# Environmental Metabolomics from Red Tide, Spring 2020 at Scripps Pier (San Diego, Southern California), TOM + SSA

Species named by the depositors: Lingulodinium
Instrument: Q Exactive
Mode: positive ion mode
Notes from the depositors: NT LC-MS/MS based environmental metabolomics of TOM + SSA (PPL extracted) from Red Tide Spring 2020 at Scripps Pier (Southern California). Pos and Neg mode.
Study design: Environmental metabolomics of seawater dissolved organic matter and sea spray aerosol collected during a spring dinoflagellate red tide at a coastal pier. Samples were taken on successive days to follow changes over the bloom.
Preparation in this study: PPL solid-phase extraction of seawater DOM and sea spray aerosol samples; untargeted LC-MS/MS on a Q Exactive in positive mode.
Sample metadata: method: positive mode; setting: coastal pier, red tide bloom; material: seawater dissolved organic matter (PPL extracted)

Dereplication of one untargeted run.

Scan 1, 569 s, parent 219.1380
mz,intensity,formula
105.0702,3,C8H9+
117.0701,3,C9H9+
119.0857,4,C9H11+
131.0856,11,C10H11+ loss of C4H8O2
145.1012,14,C11H13+ loss of C3H6O2
151.0754,2,C9H11O2+ loss of C5H8
159.0806,3,C11H11O+ loss of C3H8O
159.1168,12,C12H15+ loss of C2H4O2
163.0753,3,C10H11O2+ loss of C4H8
173.1325,38,C13H17+ loss of CH2O2
177.0910,10,C11H13O2+ loss of C3H6
187.1117,9,C13H15O+ loss of CH4O
188.1195,2,
189.0909,3,C12H13O2+ loss of C2H6
190.0987,6,C12H14O2+•
191.1429,10,C13H19O+ loss of CO
204.1145,9,C13H16O2+•
219.1379,100,C14H19O2+ precursor
ID: The ion is C14H19O2+.

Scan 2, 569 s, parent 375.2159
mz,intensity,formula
79.0549,31,C6H7+
81.0705,29,C6H9+
91.0548,37,C7H7+
93.0704,35,C7H9+
105.0703,32,C8H9+
115.0756,22,C6H11O2+
117.0701,33,C9H9+
119.0858,32,C9H11+
129.0700,29,C10H9+
131.0856,41,C10H11+
143.0858,30,C11H11+
145.1012,28,C11H13+
157.1012,39,C12H13+
169.1011,26,C13H13+
171.1167,23,C13H15+
269.1535,32,C18H21O2+
311.1643,40,C20H23O3+ loss of C2H8O2
375.2151,100,C22H31O5+ precursor
ID: The ion is C22H31O5+.

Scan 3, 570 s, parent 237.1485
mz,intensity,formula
105.0702,12,C8H9+
107.0858,11,C8H11+
119.0857,19,C9H11+
121.1013,14,C9H13+
131.0856,24,C10H11+
133.1012,17,C10H13+
135.1168,12,C10H15+
149.0961,9,C10H13O+ loss of C4H8O2
159.1168,94,C12H15+ loss of C2H6O3
161.1324,91,C12H17+ loss of C2H4O3
163.1116,9,C11H15O+ loss of C3H6O2
177.0912,9,C11H13O2+ loss of C3H8O
177.1273,26,C12H17O+ loss of C2H4O2
187.1116,21,C13H15O+ loss of CH6O2
191.1429,23,
205.1222,100,C13H17O2+ loss of CH4O
219.1378,90,C14H19O2+ loss of H2O
237.1474,19,C14H21O3+ precursor
ID: Level 3: related to the [M+H]+ ion of Methyl jasmonate, CCC=CCC1C(=O)CCC1CC(=O)OC, with +C (+12.0000 Da). So [M+H]+ of C14H20O3. The link is tentative.

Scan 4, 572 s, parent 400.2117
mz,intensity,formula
91.0547,46,C7H7+
107.0859,18,C8H11+
109.0651,13,C7H9O+
120.0810,16,
131.0856,28,C10H11+
133.0648,13,C9H9O+
135.0805,15,C9H11O+
141.0698,14,C11H9+
149.0961,26,C10H13O+
155.0854,34,C12H11+
172.1119,13,C12H14N+
176.1069,13,C11H14NO+
197.0961,16,C14H13O+
206.1176,16,C12H16NO2+
289.1585,20,C21H21O+
324.1956,18,C21H26NO2+ loss of C2H4O3
382.2012,100,C23H28NO4+ loss of H2O
400.2138,40,C23H30NO5+ precursor
ID: The ion is C23H30NO5+.

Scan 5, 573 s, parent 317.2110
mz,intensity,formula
81.0705,37,C6H9+
91.0547,33,C7H7+
93.0704,37,C7H9+
95.0860,40,C7H11+
105.0703,38,C8H9+
107.0859,51,C8H11+
109.0652,30,C7H9O+
109.1015,57,C8H13+
119.0858,53,C9H11+
131.0857,34,C10H11+
133.1013,32,C10H13+
137.0962,42,C9H13O+
143.0857,29,C11H11+
145.1012,38,C11H13+
151.0754,36,C9H11O2+
183.1169,29,C14H15+
299.2011,54,C20H27O2+ loss of H2O
317.2115,100,C20H29O3+ precursor
ID: Ion C20H29O3+, likely [M+H]+ of C20H28O3; structure open.
Chance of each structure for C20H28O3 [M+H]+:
  18% hydroxyretinoate, CC(C=CC1=C(C)C(O)CCC1(C)C)=CC=CC(C)=CC(=O)O
  7% CC(C=CC1=C(C)C(=O)C(O)CC1(C)C)=CC=CC(C)=CCO
  5% CC(C=CC=C(C)C=CC(=O)C1(C)CC(O)CC1(C)C)=CC=O
  3% CC(C=CC=C(C)C=CC12OC1(C)CC(O)CC2(C)C)=CC=O (in silico)
  67% not listed

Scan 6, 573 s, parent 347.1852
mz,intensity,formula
79.0549,49,C6H7+
81.0705,71,C6H9+
91.0548,58,C7H7+
93.0704,66,C7H9+
95.0861,50,C7H11+
105.0703,73,C8H9+
107.0859,44,C8H11+
109.0652,48,C7H9O+
109.1015,46,C8H13+
119.0858,61,C9H11+
131.0857,50,C10H11+
133.1013,51,C10H13+
145.1013,48,C11H13+
149.0598,72,C9H9O2+
191.0703,76,C11H11O3+
273.1128,42,C16H17O4+ loss of C4H10O
329.1753,75,C20H25O4+ loss of H2O
347.1846,100,C20H27O5+ precursor
ID: The ion is C20H27O5+.

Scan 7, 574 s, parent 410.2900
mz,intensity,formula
79.0549,61,C6H7+
81.0705,63,C6H9+
91.0547,91,C7H7+
93.0704,70,C7H9+
105.0702,67,C8H9+
117.0701,94,C9H9+
119.0858,81,C9H11+
129.0700,67,C10H9+
131.0856,100,C10H11+
133.1013,50,C10H13+
141.0699,59,C11H9+
143.0856,74,C11H11+
145.1012,74,C11H13+
147.0805,54,C10H11O+
157.1012,55,C12H13+
159.1169,54,C12H15+
169.1012,94,C13H13+
183.1169,55,C14H15+
ID: The ion is C23H40NO5+.

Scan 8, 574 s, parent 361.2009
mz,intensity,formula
81.0705,12,C6H9+
93.0704,12,C7H9+
109.1015,19,C8H13+
149.0597,37,C9H9O2+
163.0753,16,C10H11O2+
165.0547,11,C9H9O3+
165.1274,13,C11H17O+
191.0702,41,C11H11O3+
219.0652,21,C12H11O4+
227.1068,12,C15H15O2+
231.1015,50,C14H15O3+
255.1015,14,
273.1120,63,C16H17O4+ loss of C5H12O
287.1637,26,C18H23O3+ loss of C3H6O2
311.1639,13,C20H23O3+ loss of CH6O2
329.1746,100,C20H25O4+ loss of CH4O
343.1896,16,C21H27O4+ loss of H2O
361.1998,63,C21H29O5+ precursor
ID: The ion is C21H29O5+.

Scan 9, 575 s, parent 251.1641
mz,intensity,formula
119.0856,3,
131.0855,10,C10H11+
145.1011,12,C11H13+
147.1167,2,
173.1324,51,C13H17+ loss of C2H6O3
191.1428,11,C13H19O+ loss of C2H4O2
219.1377,100,C14H19O2+ loss of CH4O
251.1637,4,C15H23O3+ precursor
ID: Ion C15H23O3+, likely [M+H]+ of C15H22O3; structure open.
Chance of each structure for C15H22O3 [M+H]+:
  6% C=C1C2CCC(C)(C)C1CCC(=O)C2C(=O)OC
  4% 3-(2-adamantyl)-2-(methoxymethyl)prop-2-enoic acid, COCC(=CC1C2CC3CC(C2)CC1C3)C(=O)O
  90% not listed

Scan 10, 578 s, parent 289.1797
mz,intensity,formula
81.0705,49,C6H9+
91.0548,59,C7H7+
93.0704,50,C7H9+
95.0861,44,C7H11+
105.0703,57,C8H9+
117.0702,53,C9H9+
119.0857,53,C9H11+
129.0701,41,C10H9+
131.0857,65,C10H11+
133.1013,43,C10H13+
143.0856,43,C11H11+
145.1012,57,C11H13+
169.1013,55,C13H13+
173.0962,50,C12H13O+
215.1071,41,C14H15O2+ loss of C4H10O
257.1160,54,
271.1692,68,C18H23O2+ loss of H2O
289.1799,100,C18H25O3+ precursor
ID: The ion is C18H25O3+.
Chance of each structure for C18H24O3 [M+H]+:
  7% CCC1OC(=O)CCCCC=CCC#CC2C1CC1OC12
  7% CCC=CCC1C(=O)C=CC1C=C=CCCCCC(=O)O
  86% not listed

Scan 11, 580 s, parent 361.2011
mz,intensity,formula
81.0705,19,C6H9+
93.0704,21,C7H9+
109.1016,21,C8H13+
115.0757,20,C6H11O2+
119.0858,20,C9H11+
149.0598,38,C9H9O2+
157.1013,18,C12H13+
163.0754,17,C10H11O2+
191.0703,39,C11H11O3+
219.0654,17,C12H11O4+
231.1015,42,C14H15O3+
269.1532,19,C18H21O2+ loss of C3H8O3
273.1121,54,C16H17O4+ loss of C5H12O
287.1638,24,C18H23O3+ loss of C3H6O2
311.1644,20,C20H23O3+ loss of CH6O2
329.1747,100,C20H25O4+ loss of CH4O
343.1899,18,C21H27O4+ loss of H2O
361.2001,90,C21H29O5+ precursor
ID: The ion is C21H29O5+.

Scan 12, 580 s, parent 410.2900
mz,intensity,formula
79.0549,58,C6H7+
81.0705,47,C6H9+
85.0654,35,C5H9O+
91.0548,81,C7H7+
93.0704,64,C7H9+
95.0497,39,C6H7O+
95.0861,38,C7H11+
105.0703,68,C8H9+
107.0860,39,C8H11+
117.0702,60,C9H9+
119.0858,100,C9H11+
129.0701,50,C10H9+
131.0856,70,C10H11+
133.1013,43,C10H13+
143.0858,38,C11H11+
145.1013,53,C11H13+
147.0806,76,C10H11O+
169.1012,45,C13H13+
ID: The ion is C23H40NO5+.

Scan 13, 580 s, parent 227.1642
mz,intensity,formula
83.0860,19,C6H11+
93.0703,15,C7H9+
95.0859,22,C7H11+
107.0858,14,C8H11+
109.1014,14,C8H13+
111.0806,14,C7H11O+
121.1013,28,C9H13+
125.0961,11,C8H13O+
127.0754,11,C7H11O2+
139.0753,77,C8H11O2+ loss of C5H12O
149.1324,21,C11H17+ loss of C2H6O3
151.1116,10,C10H15O+ loss of C3H8O2
151.1479,10,C11H19+ loss of C2H4O3
153.0909,15,C9H13O2+ loss of C4H10O
153.1272,9,C10H17O+ loss of C3H6O2
181.1585,12,C12H21O+ loss of CH2O2
209.1533,100,C13H21O2+ loss of H2O
227.1634,58,C13H23O3+ precursor
ID: The ion is C13H23O3+.

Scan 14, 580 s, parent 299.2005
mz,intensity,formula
81.0705,19,C6H9+
91.0548,23,C7H7+
93.0704,22,C7H9+
95.0860,23,C7H11+
105.0704,23,C8H9+
117.0702,22,C9H9+
119.0859,22,C9H11+
129.0701,27,C10H9+
131.0857,22,C10H11+
133.1014,21,C10H13+
143.0857,30,C11H11+
145.1013,20,C11H13+
157.1013,28,C12H13+
171.1169,29,C13H15+
185.1325,20,C14H17+
268.2635,27,
281.1905,20,C20H25O+ loss of H2O
299.2011,100,C20H27O2+ precursor
ID: The ion is C20H27O2+.

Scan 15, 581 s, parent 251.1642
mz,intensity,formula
95.0496,7,C6H7O+
95.0861,8,C7H11+
107.0860,8,C8H11+
119.0858,8,C9H11+
121.1014,19,C9H13+
129.0548,14,C6H9O3+
131.0857,15,C10H11+
145.1012,16,C11H13+
163.0754,12,C10H11O2+ loss of C5H12O
163.1117,11,C11H15O+ loss of C4H8O2
173.1326,48,C13H17+ loss of C2H6O3
177.1274,9,C12H17O+ loss of C3H6O2
181.1223,10,C11H17O2+ loss of C4H6O
191.1050,21,
191.1430,24,C13H19O+ loss of C2H4O2
219.0994,12,
219.1380,100,C14H19O2+ loss of CH4O
251.1636,27,C15H23O3+ precursor
ID: Ion C15H23O3+, likely [M+H]+ of C15H22O3; structure open.

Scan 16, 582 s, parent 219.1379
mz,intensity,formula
95.0860,30,C7H11+
109.0652,42,C7H9O+
121.1014,34,C9H13+ loss of C5H6O2
123.0443,21,C7H7O2+ loss of C7H12
123.0807,70,C8H11O+ loss of C6H8O
131.0856,24,C10H11+ loss of C4H8O2
135.0443,25,C8H7O2+ loss of C6H12
137.0962,44,C9H13O+ loss of C5H6O
145.1013,31,C11H13+ loss of C3H6O2
159.1169,28,C12H15+ loss of C2H4O2
163.0754,23,C10H11O2+ loss of C4H8
173.1326,29,C13H17+ loss of CH2O2
177.1274,18,C12H17O+ loss of C2H2O
191.1011,28,
191.1429,20,C13H19O+ loss of CO
201.1274,16,C14H17O+ loss of H2O
203.1432,16,
219.1384,100,C14H19O2+ precursor
ID: The ion is C14H19O2+.

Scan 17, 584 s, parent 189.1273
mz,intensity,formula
105.0701,3,C8H9+ loss of C5H8O
117.0700,2,
119.0856,5,C9H11+ loss of C4H6O
129.0698,2,
131.0854,2,
133.1011,4,C10H13+ loss of C3H4O
141.0696,2,
143.0854,5,C11H11+ loss of C2H6O
145.1011,14,C11H13+ loss of C2H4O
147.0803,5,C10H11O+ loss of C3H6
147.1167,5,C11H15+ loss of C2H2O
156.0932,36,C12H12+•
159.1167,21,C12H15+ loss of CH2O
161.1323,2,
171.1166,82,C13H15+ loss of H2O
174.1037,5,
189.1272,100,C13H17O+ precursor
ID: The ion is C13H17O+.

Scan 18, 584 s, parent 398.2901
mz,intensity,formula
79.0549,46,C6H7+
81.0705,63,C6H9+
91.0547,73,C7H7+
93.0704,55,C7H9+
105.0702,52,C8H9+
117.0701,87,C9H9+
119.0857,58,C9H11+
129.0700,68,C10H9+
131.0856,100,C10H11+
140.0376,46,
141.0698,57,C11H9+
143.0856,80,C11H11+
145.1012,70,C11H13+
157.1012,71,C12H13+
159.1169,53,C12H15+
171.1167,51,C13H15+
183.1169,71,C14H15+
201.1273,44,C14H17O+
ID: The ion is C22H40NO5+.

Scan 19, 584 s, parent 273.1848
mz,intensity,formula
79.0549,27,C6H7+
91.0547,46,C7H7+
93.0704,32,C7H9+
95.0860,22,C7H11+
105.0702,49,C8H9+
117.0701,49,C9H9+
119.0857,45,C9H11+
129.0700,26,C10H9+
131.0856,60,C10H11+
133.1012,34,C10H13+
143.0856,32,C11H11+
145.1012,41,C11H13+
157.1012,29,C12H13+
159.1168,40,C12H15+
171.1168,34,C13H15+
173.1325,32,C13H17+
213.1637,64,C16H21+ loss of C2H4O2
273.1847,100,C18H25O2+ precursor
ID: The ion is C18H25O2+.

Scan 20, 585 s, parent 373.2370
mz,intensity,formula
79.0549,71,C6H7+
81.0705,94,C6H9+
91.0547,82,C7H7+
93.0704,82,C7H9+
95.0496,59,
95.0861,56,C7H11+
105.0703,83,C8H9+
107.0859,55,C8H11+
109.0652,73,C7H9O+
117.0702,64,C9H9+
119.0858,69,C9H11+
129.0699,58,C10H9+
131.0856,75,C10H11+
133.1013,57,C10H13+
143.0856,66,C11H11+
145.1012,68,C11H13+
169.1011,58,C13H13+
373.2374,100,C23H33O4+ precursor
ID: Formula C23H32O4, ion [M+H]+. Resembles Prorenoate (C12(C)CCC3C(C4CC4C4=CC(=O)CCC43C)C1CCC2(O)CCC(=O)O) but not peak for peak; possibly an isomer. Compound class: Steroids and steroid derivatives.

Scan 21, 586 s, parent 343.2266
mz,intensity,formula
79.0549,71,C6H7+
81.0705,88,C6H9+
91.0547,89,C7H7+
93.0704,87,C7H9+
95.0860,70,C7H11+
105.0702,87,C8H9+
107.0859,76,C8H11+
117.0702,80,C9H9+
119.0858,80,C9H11+
129.0700,81,C10H9+
131.0857,100,C10H11+
143.0856,77,C11H11+
145.1012,72,C11H13+
169.1012,76,C13H13+
269.1537,81,C18H21O2+ loss of C4H10O
311.1638,82,
325.2155,83,C22H29O2+ loss of H2O
343.2274,79,C22H31O3+ precursor
ID: The ion is C22H31O3+.

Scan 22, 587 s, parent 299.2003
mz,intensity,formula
91.0547,24,C7H7+
93.0703,20,C7H9+
95.0860,22,C7H11+
105.0702,20,C8H9+
117.0701,22,C9H9+
119.0857,22,C9H11+
129.0700,32,C10H9+
131.0856,24,C10H11+
133.1012,20,C10H13+
143.0855,32,C11H11+
145.1012,21,C11H13+
157.1012,28,C12H13+
169.1011,19,C13H13+
171.1167,28,C13H15+
183.1167,19,C14H15+
185.1324,19,C14H17+
281.1889,25,
299.1996,100,C20H27O2+ precursor
ID: The ion is C20H27O2+.

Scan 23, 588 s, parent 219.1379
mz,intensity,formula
91.0547,10,C7H7+
105.0702,10,C8H9+
117.0702,14,C9H9+
119.0858,9,C9H11+
121.1014,9,C9H13+ loss of C5H6O2
123.0807,9,C8H11O+ loss of C6H8O
131.0857,22,C10H11+ loss of C4H8O2
145.0648,11,C10H9O+ loss of C4H10O
145.1013,27,C11H13+ loss of C3H6O2
149.0962,12,C10H13O+ loss of C4H6O
159.0805,16,C11H11O+ loss of C3H8O
159.1169,24,C12H15+ loss of C2H4O2
173.1326,27,C13H17+ loss of CH2O2
177.1274,21,C12H17O+ loss of C2H2O
187.1118,10,C13H15O+ loss of CH4O
191.1431,26,C13H19O+ loss of CO
201.1274,19,C14H17O+ loss of H2O
219.1380,100,C14H19O2+ precursor
ID: The ion is C14H19O2+.

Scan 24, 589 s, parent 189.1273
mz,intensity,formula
105.0702,3,C8H9+ loss of C5H8O
117.0701,2,
119.0493,6,C8H7O+ loss of C5H10
119.0857,5,C9H11+ loss of C4H6O
129.0699,2,
131.0855,2,
133.1012,3,C10H13+ loss of C3H4O
141.0696,2,
143.0855,5,C11H11+ loss of C2H6O
145.1011,13,C11H13+ loss of C2H4O
147.0804,4,C10H11O+ loss of C3H6
147.1168,4,C11H15+ loss of C2H2O
156.0934,32,C12H12+•
159.1168,19,C12H15+ loss of CH2O
161.1323,2,
171.1167,77,C13H15+ loss of H2O
174.1038,5,
189.1273,100,C13H17O+ precursor
ID: The ion is C13H17O+.

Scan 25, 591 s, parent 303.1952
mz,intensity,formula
81.0704,6,C6H9+
93.0704,5,C7H9+
95.0496,7,C6H7O+
95.0860,10,C7H11+
105.0702,6,C8H9+
107.0858,8,C8H11+
119.0857,6,C9H11+
123.0806,20,C8H11O+
133.1012,10,C10H13+
135.1169,5,C10H15+
151.0753,29,C9H11O2+
159.1168,6,C12H15+
161.0960,10,C11H13O+
179.1066,8,C11H15O2+
189.1273,11,C13H17O+
207.1378,16,C13H19O2+ loss of C6H8O
285.1844,5,C19H25O2+ loss of H2O
303.1951,100,C19H27O3+ precursor
ID: The ion is C19H27O3+.

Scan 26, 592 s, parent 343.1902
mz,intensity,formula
81.0705,40,C6H9+
91.0547,48,C7H7+
93.0704,47,C7H9+
105.0702,42,C8H9+
119.0857,47,C9H11+
131.0856,45,C10H11+
133.1012,48,C10H13+
145.1012,38,C11H13+
149.0597,83,C9H9O2+
157.1012,41,C12H13+
163.0753,44,C10H11O2+
191.0702,84,C11H11O3+
265.1591,38,C19H21O+ loss of C2H6O3
269.1535,93,C18H21O2+ loss of C3H6O2
293.1529,43,C20H21O2+ loss of CH6O2
311.1639,100,C20H23O3+ loss of CH4O
325.2165,39,
343.1888,100,C21H27O4+ precursor
ID: The ion is C21H27O4+.

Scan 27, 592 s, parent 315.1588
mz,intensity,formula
129.0700,18,C10H9+
131.0856,18,C10H11+
133.1012,19,C10H13+
143.0491,33,C10H7O+
149.0961,23,C10H13O+
153.0546,21,C8H9O3+
157.0648,33,C11H9O+
159.0804,28,C11H11O+
171.0804,22,C12H11O+
175.1117,16,C12H15O+
185.0597,100,C12H9O2+
199.0753,43,C13H11O2+
199.1116,18,C14H15O+
217.0858,23,C13H13O3+ loss of C6H10O
241.1221,27,C16H17O2+ loss of C3H6O2
259.0963,46,C15H15O4+ loss of C4H8
283.1333,20,C18H19O3+ loss of CH4O
315.1591,85,C19H23O4+ precursor
ID: The ion is C19H23O4+.

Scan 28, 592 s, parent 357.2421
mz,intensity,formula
79.0548,69,C6H7+
81.0704,96,C6H9+
91.0547,97,C7H7+
93.0704,100,C7H9+
95.0860,83,C7H11+
105.0702,91,C8H9+
107.0859,60,C8H11+
117.0701,84,C9H9+
119.0857,80,C9H11+
129.0700,78,C10H9+
131.0856,91,C10H11+
133.1012,65,C10H13+
143.0855,71,C11H11+
145.1012,68,C11H13+
157.1012,66,C12H13+
159.1176,53,C12H15+
169.1011,78,C13H13+
171.1168,60,C13H15+
ID: The ion is C23H33O3+.

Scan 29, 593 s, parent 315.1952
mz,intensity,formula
129.0700,20,C10H9+
131.0856,23,C10H11+
133.1013,24,C10H13+
143.0492,32,C10H7O+
149.0961,25,C10H13O+
153.0547,22,C8H9O3+
157.0649,33,C11H9O+
157.1011,20,C12H13+
159.0805,28,C11H11O+
171.0804,23,C12H11O+
185.0598,100,C12H9O2+
199.0753,40,C13H11O2+
199.1117,23,C14H15O+
213.1273,19,C15H17O+
217.0858,22,C13H13O3+ loss of C7H14
241.1222,37,C16H17O2+ loss of C4H10O
259.0964,46,
283.1327,29,
ID: The ion is C20H27O3+.
